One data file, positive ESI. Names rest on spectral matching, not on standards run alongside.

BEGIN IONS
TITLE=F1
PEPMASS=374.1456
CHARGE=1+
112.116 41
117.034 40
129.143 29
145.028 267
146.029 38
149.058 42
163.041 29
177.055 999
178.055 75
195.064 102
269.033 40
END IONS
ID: Ion C16H24NO9+, likely [M+NH4]+ of C16H20O9; structure open. Likely class: Organooxygen compounds. Confidence 0.97. It comes off at 2.9 min.
Assigned peaks: 195.064 C10H11O4+; 177.055 C10H9O3+; 145.028 C9H5O2+; 117.034 C8H5O+
Ranked candidates for C16H20O9 [M+NH4]+: COc1cc(C=CC(=O)O)ccc1OC1OC(CO)C(O)C(O)C1O (0.53); Feruloyl Hexoside, COc1cc(C=CC(=O)OC2OC(CO)C(O)C(O)C2O)ccc1O (0.12); other (0.35)

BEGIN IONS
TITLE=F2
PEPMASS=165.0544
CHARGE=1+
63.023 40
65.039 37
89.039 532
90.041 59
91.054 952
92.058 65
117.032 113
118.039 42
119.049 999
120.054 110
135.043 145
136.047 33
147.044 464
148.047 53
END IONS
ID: Ion formula C9H9O3+; adduct and structure open. Likely class: Cinnamic acids and derivatives. Confidence 1.00. It comes off at 1.1 min.
Assigned peaks: 147.044 C9H7O2+ (H2O lost); 135.043 C8H7O2+ (CH2O lost); 119.049 C8H7O+ (CH2O2 lost); 91.054 C7H7+ (C2H2O3 lost); 89.039 C7H5+ (C2H4O3 lost); 63.023 C5H3+

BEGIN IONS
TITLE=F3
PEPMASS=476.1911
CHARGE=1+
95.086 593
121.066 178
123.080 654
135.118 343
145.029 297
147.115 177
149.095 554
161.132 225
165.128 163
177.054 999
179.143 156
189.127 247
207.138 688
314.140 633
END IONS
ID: Ion formula C24H30NO9+; adduct and structure open. Confidence 0.99. It comes off at 3.7 min.
Assigned peaks: 207.138 C13H19O2+; 189.127 C13H17O+; 179.143 C12H19O+; 177.054 C10H9O3+; 165.128 C11H17O+; 161.132 C12H17+; 149.095 C10H13O+; 145.029 C9H5O2+; 123.080 C8H11O+; 95.086 C7H11+

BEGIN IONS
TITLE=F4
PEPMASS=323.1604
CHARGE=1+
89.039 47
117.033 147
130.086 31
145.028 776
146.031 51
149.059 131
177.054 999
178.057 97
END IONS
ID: Ion C16H23N2O5+, likely [M+H]+ of C16H22N2O5; structure open. Likely class: Cinnamic acids and derivatives. Confidence 0.99. It comes off at 1.4 min.
Assigned peaks: 177.054 C10H9O3+; 145.028 C9H5O2+; 117.033 C8H5O+; 89.039 C7H5+
Ranked candidates for C16H22N2O5 [M+H]+: Feruloyl lysine, COc1cc(C=CC(=O)NCCCCC(N)C(=O)O)ccc1O (in silico) (0.12); COc1cc(C=CC(=O)NC(CCCCN)C(=O)O)ccc1O (in silico) (0.03); other (0.85)

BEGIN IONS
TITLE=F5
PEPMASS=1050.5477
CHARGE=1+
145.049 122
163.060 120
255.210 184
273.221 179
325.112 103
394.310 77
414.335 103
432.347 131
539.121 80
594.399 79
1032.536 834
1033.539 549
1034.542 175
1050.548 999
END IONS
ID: Ion C50H84NO22+, likely [M+H]+ of C50H83NO22; structure open. Likely class: Steroids and steroid derivatives. Confidence 0.96. It comes off at 4.1 min.
Assigned peaks: 1050.548 C50H84NO22+ precursor; 1032.536 C50H82NO21+ (H2O lost); 594.399 C33H56NO8+; 432.347 C27H46NO3+; 414.335 C27H44NO2+; 394.310 C27H40NO+; 325.112 C12H21O10+; 273.221 C19H29O+; 255.210 C19H27+; 163.060 C6H11O5+; 145.049 C6H9O4+
Ranked candidates for C50H83NO22 [M+H]+: Lycoperoside H, CC1CNC2C(C)C3C(CC4C5CCC6CC(OC7OC(CO)C(OC8OC(CO)C(O)C(OC9OCC(O)C(O)C9O)C8OC8OC(CO)C(O)C(O)C8O)C(O)C7O)CCC6(C)C5CCC43C)OC2(O)C1 (0.18); CC1CNC2(OC3CC4C5CCC6CC(OC7OC(CO)C(OC8OC(CO)C(O)C(OC9OCC(O)C(O)C9O)C8OC8OC(CO)C(O)C(O)C8O)C(O)C7O)CCC6(C)C5CCC4(C)C3C2C)C(O)C1 (in silico) (0.15); other (0.67)

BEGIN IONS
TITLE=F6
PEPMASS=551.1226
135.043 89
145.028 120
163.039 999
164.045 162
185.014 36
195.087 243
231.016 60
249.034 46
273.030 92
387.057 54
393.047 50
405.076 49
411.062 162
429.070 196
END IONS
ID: Unassigned. It comes off at 2.1 min.

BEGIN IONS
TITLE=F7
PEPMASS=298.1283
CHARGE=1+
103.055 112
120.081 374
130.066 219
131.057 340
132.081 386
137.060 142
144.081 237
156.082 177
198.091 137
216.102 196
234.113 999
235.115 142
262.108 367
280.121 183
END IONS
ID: Ion C14H20NO6+, likely [M+H]+ of C14H19NO6; structure open. Likely class: Carboxylic acids and derivatives. Confidence 0.98. It comes off at 0.5 min.
Assigned peaks: 234.113 C13H16NO3+ (CH2O2 + H2O lost); 216.102 C13H14NO2+ (CH6O4 lost); 198.091 C13H12NO+; 156.082 C11H10N+; 144.081 C10H10N+; 137.060 C8H9O2+; 132.081 C9H10N+; 130.066 C9H8N+; 120.081 C8H10N+; 103.055 C8H7+
Ranked candidates for C14H19NO6 [M+H]+: O=C(O)C(Cc1ccccc1)NCC1(O)OCC(O)C1O (0.28); O=CC(NC(Cc1ccccc1)C(=O)O)C(O)C(O)CO (in silico) (0.05); O=C(O)C(Cc1ccccc1)N=CC(O)C(O)C(O)CO (in silico) (0.03); other (0.64)

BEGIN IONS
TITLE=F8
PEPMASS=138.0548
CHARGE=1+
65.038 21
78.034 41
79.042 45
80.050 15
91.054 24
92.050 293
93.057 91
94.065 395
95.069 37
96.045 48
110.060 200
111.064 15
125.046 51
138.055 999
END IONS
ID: Ion formula C7H8NO2+; adduct and structure open. Likely class: Pyridines and derivatives. Confidence 1.00. It comes off at 0.3 min.
Assigned peaks: 138.055 C7H8NO2+ precursor; 110.060 C6H8NO+ (CO lost); 96.045 C5H6NO+ (C2H2O lost); 94.065 C6H8N+ (CO2 lost); 93.057 C6H7N+•; 92.050 C6H6N+ (CH2O2 lost); 79.042 C5H5N+•; 78.034 C5H4N+ (C2H4O2 lost); 65.038 C5H5+ (C2H3NO2 lost)

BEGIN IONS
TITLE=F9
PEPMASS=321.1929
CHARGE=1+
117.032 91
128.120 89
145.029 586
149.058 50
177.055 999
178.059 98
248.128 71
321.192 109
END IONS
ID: Ion C16H25N4O3+, likely [M+H]+ of C16H24N4O3; structure open. Likely class: Cinnamic acids and derivatives. Confidence 0.97. It comes off at 2.8 min.
Assigned peaks: 321.192 C16H25N4O3+ precursor; 248.128 C14H18NO3+ (C2H7N3 lost); 177.055 C10H9O3+; 145.029 C9H5O2+
Ranked candidates for C16H24N4O3 [M+H]+: CN=C(N)NCCCCNC(=O)C=Cc1ccc(O)c(OC)c1 (in silico) (0.20); other (0.80)

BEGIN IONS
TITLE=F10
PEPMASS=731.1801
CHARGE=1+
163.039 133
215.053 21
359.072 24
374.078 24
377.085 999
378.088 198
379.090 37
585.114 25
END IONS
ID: Ion formula C32H36NaO18+; adduct and structure open. Likely class: Organooxygen compounds. Confidence 1.00. It comes off at 2.1 min.
Assigned peaks: 377.085 C16H18NaO9+; 163.039 C9H7O3+

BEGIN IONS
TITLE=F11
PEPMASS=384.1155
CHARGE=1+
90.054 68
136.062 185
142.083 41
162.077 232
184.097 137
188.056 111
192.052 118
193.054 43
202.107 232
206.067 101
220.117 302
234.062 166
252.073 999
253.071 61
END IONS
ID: [M+H]+ of C14H17N5O8. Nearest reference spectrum S-N6-succinyladenosine, O=C(O)CC(Nc1ncnc2c1ncn2C1OC(CO)C(O)C1O)C(=O)O; the fit is partial, so an isomer is as likely. Belongs to Purine nucleosides. It comes off at 0.6 min.
Assigned peaks: 252.073 C9H10N5O4+; 206.067 C8H8N5O2+; 192.052 C7H6N5O2+; 188.056 C8H6N5O+; 162.077 C7H8N5+; 136.062 C5H6N5+

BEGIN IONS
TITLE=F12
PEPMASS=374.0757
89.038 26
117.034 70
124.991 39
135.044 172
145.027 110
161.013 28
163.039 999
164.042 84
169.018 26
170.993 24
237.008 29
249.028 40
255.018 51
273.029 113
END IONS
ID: Unassigned. It comes off at 2.1 min.

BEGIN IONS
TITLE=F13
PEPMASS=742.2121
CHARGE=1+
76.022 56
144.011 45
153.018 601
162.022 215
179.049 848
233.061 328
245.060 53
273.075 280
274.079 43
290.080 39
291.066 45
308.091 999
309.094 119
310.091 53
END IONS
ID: Ion formula C31H40N3O16S+; adduct and structure open. Confidence 0.94. It comes off at 3.5 min.
Assigned peaks: 310.091 C14H16NO7+; 291.066 C18H11O4+; 162.022 C5H8NO3S+; 153.018 C7H5O4+; 144.011 C5H6NO2S+; 76.022 C2H6NS+

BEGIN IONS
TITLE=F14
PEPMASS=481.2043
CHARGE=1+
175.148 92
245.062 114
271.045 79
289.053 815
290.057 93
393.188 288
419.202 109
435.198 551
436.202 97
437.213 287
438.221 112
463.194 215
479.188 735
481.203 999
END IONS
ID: Ion C22H34NaO10+, likely [M+Na]+ of C22H34O10; structure open. Confidence 0.94. It comes off at 4.2 min.
Assigned peaks: 481.203 C22H34NaO10+ precursor; 463.194 C22H32NaO9+ (H2O lost); 437.213 C21H34NaO8+ (CO2 lost); 435.198 C21H32NaO8+ (CH2O2 lost); 419.202 C21H32NaO7+ (CH2O3 lost); 393.188 C19H30NaO7+ (C3H4O3 lost); 289.053 C9H14NaO9+; 271.045 C11H11O8+; 175.148 C13H19+

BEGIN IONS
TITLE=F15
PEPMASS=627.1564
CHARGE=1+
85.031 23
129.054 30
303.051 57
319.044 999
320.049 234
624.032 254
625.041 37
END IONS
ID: Ion formula C27H31O17+; adduct and structure open. Likely class: Flavonoids. Confidence 1.00. It comes off at 3.3 min.
Assigned peaks: 319.044 C15H11O8+; 303.051 C15H11O7+

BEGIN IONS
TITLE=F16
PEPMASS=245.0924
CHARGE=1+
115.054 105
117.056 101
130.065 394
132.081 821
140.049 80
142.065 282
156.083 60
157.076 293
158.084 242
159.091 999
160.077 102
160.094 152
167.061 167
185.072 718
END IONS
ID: Ion formula C13H13N2O3+; adduct and structure open. Likely class: Indoles and derivatives. Confidence 0.99. It comes off at 3.5 min.
Assigned peaks: 185.072 C11H9N2O+ (C2H4O2 lost); 167.061 C11H7N2+ (C2H6O3 lost); 159.091 C10H11N2+ (C3H2O3 lost); 158.084 C10H10N2+•; 157.076 C10H9N2+ (C3H4O3 lost); 142.065 C10H8N+; 140.049 C10H6N+; 132.081 C9H10N+; 130.065 C9H8N+; 115.054 C9H7+

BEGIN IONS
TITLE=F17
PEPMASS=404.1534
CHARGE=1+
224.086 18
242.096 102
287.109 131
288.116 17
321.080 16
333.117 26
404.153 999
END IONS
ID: Ion C15H27NNaO10+, likely [M+Na]+ of C15H27NO10; structure open. Confidence 0.92. It comes off at 0.6 min.
Assigned peaks: 404.153 C15H27NNaO10+ precursor; 333.117 C14H21O9+ (CH6NNaO lost); 321.080 C10H18NaO10+ (C5H9N lost); 287.109 C11H20NaO7+
Ranked candidates for C15H27NO10 [M+Na]+: CC(C)(COC1OC(CO)C(O)C(O)C1O)C(O)C(=O)NCCC(=O)O (0.19); other (0.81)

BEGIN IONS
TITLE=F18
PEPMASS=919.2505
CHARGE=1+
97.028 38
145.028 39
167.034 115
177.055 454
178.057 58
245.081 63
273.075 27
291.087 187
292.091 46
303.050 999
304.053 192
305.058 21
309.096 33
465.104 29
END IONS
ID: Ion formula C42H47O23+; adduct and structure open. Likely class: Flavonoids. Confidence 1.00. It comes off at 4.1 min.
Assigned peaks: 303.050 C15H11O7+; 291.087 C15H15O6+; 245.081 C14H13O4+; 177.055 C10H9O3+; 167.034 C8H7O4+

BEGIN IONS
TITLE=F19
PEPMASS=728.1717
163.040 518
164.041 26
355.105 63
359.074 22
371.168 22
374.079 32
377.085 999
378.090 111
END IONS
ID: Unknown. It comes off at 2.1 min.

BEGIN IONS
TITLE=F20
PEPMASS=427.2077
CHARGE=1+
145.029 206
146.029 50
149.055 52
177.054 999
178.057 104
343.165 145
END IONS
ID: Ion C20H31N2O8+, likely [M+H]+ of C20H30N2O8; structure open. Likely class: Cinnamic acids and derivatives. Confidence 0.95. It comes off at 1.0 min.
Assigned peaks: 343.165 C19H23N2O4+ (CH8O4 lost); 177.054 C10H9O3+; 149.055 C4H9N2O4+; 145.029 C9H5O2+
Ranked candidates for C20H30N2O8 [M+H]+: COc1cc(C=CC(=O)NCCCCNCC(=O)C(O)C(O)C(O)CO)ccc1O (in silico) (0.21); other (0.79)

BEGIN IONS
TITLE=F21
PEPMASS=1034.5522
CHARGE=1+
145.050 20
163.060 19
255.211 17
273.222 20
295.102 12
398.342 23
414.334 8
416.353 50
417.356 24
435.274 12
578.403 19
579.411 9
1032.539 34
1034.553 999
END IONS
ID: Ion formula C50H84NO21+; adduct and structure open. Likely class: Steroids and steroid derivatives. Confidence 1.00. It comes off at 4.6 min.
Assigned peaks: 1034.553 C50H84NO21+ precursor; 579.411 C30H59O10+; 578.403 C33H56NO7+; 435.274 C25H39O6+; 416.353 C27H46NO2+; 398.342 C27H44NO+; 295.102 C11H19O9+; 273.222 C19H29O+; 255.211 C19H27+; 163.060 C6H11O5+; 145.050 C6H9O4+

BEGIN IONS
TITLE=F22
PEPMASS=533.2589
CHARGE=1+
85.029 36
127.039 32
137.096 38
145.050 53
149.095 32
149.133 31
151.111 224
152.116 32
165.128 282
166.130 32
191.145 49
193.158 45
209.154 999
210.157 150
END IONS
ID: Ion formula C25H41O12+; adduct and structure open. Likely class: Fatty Acyls. Confidence 0.99. It comes off at 3.6 min.
Assigned peaks: 209.154 C13H21O2+; 165.128 C11H17O+; 151.111 C10H15O+; 145.050 C6H9O4+

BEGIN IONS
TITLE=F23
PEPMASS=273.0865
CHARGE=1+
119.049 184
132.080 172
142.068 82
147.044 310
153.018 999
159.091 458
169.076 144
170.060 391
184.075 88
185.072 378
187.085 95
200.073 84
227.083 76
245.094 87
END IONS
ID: Ion formula probably C14H13N2O4+. This ion alone may not settle the call. Confidence 0.89. It comes off at 3.5 min.
Assigned peaks: 185.072 C11H9N2O+ (C3H4O3 lost); 170.060 C11H8NO+; 169.076 C11H9N2+; 159.091 C10H11N2+; 153.018 C7H5O4+; 147.044 C9H7O2+; 132.080 C9H10N+; 119.049 C8H7O+

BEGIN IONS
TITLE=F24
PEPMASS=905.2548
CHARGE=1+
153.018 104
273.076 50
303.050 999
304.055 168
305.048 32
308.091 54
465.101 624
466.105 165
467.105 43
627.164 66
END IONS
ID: Ion C38H49O25+, likely [M+H]+ of C38H48O25; structure open. Likely class: Flavonoids. Confidence 0.97. It comes off at 3.1 min.
Assigned peaks: 627.164 C20H35O22+; 465.101 C21H21O12+; 303.050 C15H11O7+; 273.076 C15H13O5+; 153.018 C7H5O4+

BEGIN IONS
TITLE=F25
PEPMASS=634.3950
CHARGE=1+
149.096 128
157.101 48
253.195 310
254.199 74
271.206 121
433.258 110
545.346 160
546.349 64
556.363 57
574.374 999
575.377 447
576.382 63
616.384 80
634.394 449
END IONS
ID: Ion C35H56NO9+, likely [M+H]+ of C35H55NO9; structure open. Likely class: Steroids and steroid derivatives. Confidence 0.97. It comes off at 4.4 min.
Assigned peaks: 634.394 C35H56NO9+ precursor; 616.384 C35H54NO8+ (H2O lost); 574.374 C33H52NO7+ (C2H4O2 lost); 556.363 C33H50NO6+ (C2H6O3 lost); 545.346 C32H49O7+ (C3H7NO2 lost); 433.258 C25H37O6+; 271.206 C19H27O+; 253.195 C19H25+; 157.101 C12H13+; 149.096 C10H13O+
Ranked candidates for C35H55NO9 [M+H]+: CC(=O)OC1CC(C)CNC12OC1CC3C4CC=C5CC(OC6OC(CO)C(O)C(O)C6O)CCC5(C)C4CCC3(C)C1C2C (in silico) (0.19); other (0.81)

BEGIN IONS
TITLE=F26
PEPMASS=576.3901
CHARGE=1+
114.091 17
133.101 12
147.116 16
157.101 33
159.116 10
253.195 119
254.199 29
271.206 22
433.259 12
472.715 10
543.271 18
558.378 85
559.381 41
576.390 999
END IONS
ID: Ion formula C33H54NO7+; adduct and structure open. Confidence 1.00. It comes off at 4.5 min.
Assigned peaks: 576.390 C33H54NO7+ precursor; 558.378 C33H52NO6+ (H2O lost); 433.259 C25H37O6+; 271.206 C19H27O+; 253.195 C19H25+; 159.116 C12H15+; 157.101 C12H13+; 147.116 C11H15+; 133.101 C10H13+; 114.091 C6H12NO+

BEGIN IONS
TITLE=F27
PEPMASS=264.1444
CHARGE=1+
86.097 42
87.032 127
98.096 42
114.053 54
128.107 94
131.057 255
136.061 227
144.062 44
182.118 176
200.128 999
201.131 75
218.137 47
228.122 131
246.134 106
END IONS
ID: Ion C11H22NO6+, likely [M+H]+ of C11H21NO6; structure open. Likely class: Carboxylic acids and derivatives. Confidence 0.98. It comes off at 0.4 min.
Assigned peaks: 246.134 C11H20NO5+ (H2O lost); 200.128 C10H18NO3+ (CH2O2 + H2O lost); 182.118 C10H16NO2+ (CH6O4 lost); 136.061 C4H10NO4+; 128.107 C7H14NO+; 98.096 C6H12N+; 86.097 C5H12N+
Ranked candidates for C11H21NO6 [M+H]+: CC(C)CC(NCC(=O)C(O)C(O)CO)C(=O)O (0.19); CC(C)CC(NCC1(O)OCC(O)C1O)C(=O)O (in silico) (0.16); other (0.65)

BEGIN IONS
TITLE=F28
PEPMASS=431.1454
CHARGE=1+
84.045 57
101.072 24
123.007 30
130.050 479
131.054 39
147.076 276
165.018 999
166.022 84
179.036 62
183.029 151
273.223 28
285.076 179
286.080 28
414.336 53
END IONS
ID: Ion C21H23N2O8+, likely [M+H]+ of C21H22N2O8; structure open. Likely class: Flavonoids. Confidence 0.98. It comes off at 3.9 min.
Assigned peaks: 285.076 C16H13O5+; 183.029 C8H7O5+; 165.018 C8H5O4+; 147.076 C5H11N2O3+; 130.050 C5H8NO3+; 84.045 C4H6NO+

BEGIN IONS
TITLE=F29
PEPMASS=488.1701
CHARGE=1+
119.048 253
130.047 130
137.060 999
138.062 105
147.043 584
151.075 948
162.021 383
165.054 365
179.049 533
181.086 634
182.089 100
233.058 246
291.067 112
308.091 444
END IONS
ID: Ion C20H30N3O9S+, likely [M+H]+ of C20H29N3O9S; structure open. Likely class: Carboxylic acids and derivatives. Confidence 0.96. It comes off at 1.1 min.
Assigned peaks: 291.067 C13H13N3O3S+•; 181.086 C10H13O3+; 165.054 C9H9O3+; 162.021 C5H8NO3S+; 151.075 C9H11O2+; 147.043 C9H7O2+; 137.060 C8H9O2+; 119.048 C6H5N3+•
Ranked candidates for C20H29N3O9S [M+H]+: COc1cc(C(CCO)SCC(NC(=O)CCC(N)C(=O)O)C(=O)NCC(=O)O)ccc1O (in silico) (0.18); COc1cc(CC(CO)SCC(NC(=O)CCC(N)C(=O)O)C(=O)NCC(=O)O)ccc1O (0.06); other (0.76)

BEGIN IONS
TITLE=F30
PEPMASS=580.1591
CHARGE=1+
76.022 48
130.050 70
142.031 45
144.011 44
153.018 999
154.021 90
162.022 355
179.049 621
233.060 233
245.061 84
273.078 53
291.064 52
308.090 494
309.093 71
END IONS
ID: Ion formula C25H30N3O11S+; adduct and structure open. Likely class: Carboxylic acids and derivatives. Confidence 0.98. It comes off at 3.7 min.
Assigned peaks: 233.060 C16H9O2+; 162.022 C5H8NO3S+; 153.018 C7H5O4+; 144.011 C5H6NO2S+; 142.031 C6H8NOS+; 130.050 C5H8NO3+; 76.022 C2H6NS+

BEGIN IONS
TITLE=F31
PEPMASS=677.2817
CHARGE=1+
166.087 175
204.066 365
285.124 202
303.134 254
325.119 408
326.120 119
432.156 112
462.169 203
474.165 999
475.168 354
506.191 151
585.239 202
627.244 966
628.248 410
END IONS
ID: Ion C35H41N4O10+, likely [M+H]+ of C35H40N4O10; structure open. Likely class: Tetrapyrroles and derivatives. Confidence 0.99. It comes off at 4.5 min.
Assigned peaks: 627.244 C34H35N4O8+ (CH6O2 lost); 506.191 C27H28N3O7+; 474.165 C26H24N3O6+; 462.169 C27H26O7+•; 432.156 C24H22N3O5+; 325.119 C18H17N2O4+; 303.134 C16H19N2O4+; 285.124 C16H17N2O3+; 204.066 C11H10NO3+; 166.087 C9H12NO2+
Ranked candidates for C35H40N4O10 [M+H]+: Ep-PxB-3, COC(=O)C1C(=O)c2c([nH]c(Cc3[nH]c(C=O)c(C)c3CCO)c2C)C1c1[nH]c(C=C2NC(=O)C(C(O)CO)=C2C)c(C)c1CCC(=O)O (in silico) (0.11); other (0.89)

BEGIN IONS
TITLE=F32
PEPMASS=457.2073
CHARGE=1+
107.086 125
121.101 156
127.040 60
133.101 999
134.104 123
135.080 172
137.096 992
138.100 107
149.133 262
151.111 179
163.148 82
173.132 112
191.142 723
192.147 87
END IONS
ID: Ion formula C22H33O10+; adduct and structure open. Confidence 0.98. It comes off at 4.3 min.
Assigned peaks: 191.142 C13H19O+; 173.132 C13H17+; 163.148 C12H19+; 151.111 C10H15O+; 149.133 C11H17+; 137.096 C9H13O+; 135.080 C9H11O+; 133.101 C10H13+; 127.040 C6H7O3+; 121.101 C9H13+; 107.086 C8H11+

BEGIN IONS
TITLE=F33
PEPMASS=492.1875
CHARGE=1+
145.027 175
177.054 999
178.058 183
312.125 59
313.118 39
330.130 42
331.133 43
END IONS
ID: Ion formula C24H30NO10+; adduct and structure open. Confidence 1.00. It comes off at 3.4 min.
Assigned peaks: 331.133 C22H19O3+; 177.054 C10H9O3+; 145.027 C9H5O2+

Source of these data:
Source: Solanum lycopersicum
Acquired on: maXis
Method: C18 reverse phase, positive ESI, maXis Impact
Extract: ethanol-water (19:1)
Treatment: fresh
Material: tomato fruit
Setting: Home Garden
Organic: yes
Strain: cherry tomato
Project: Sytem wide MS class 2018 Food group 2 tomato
Tags: tomato, food, GFOP
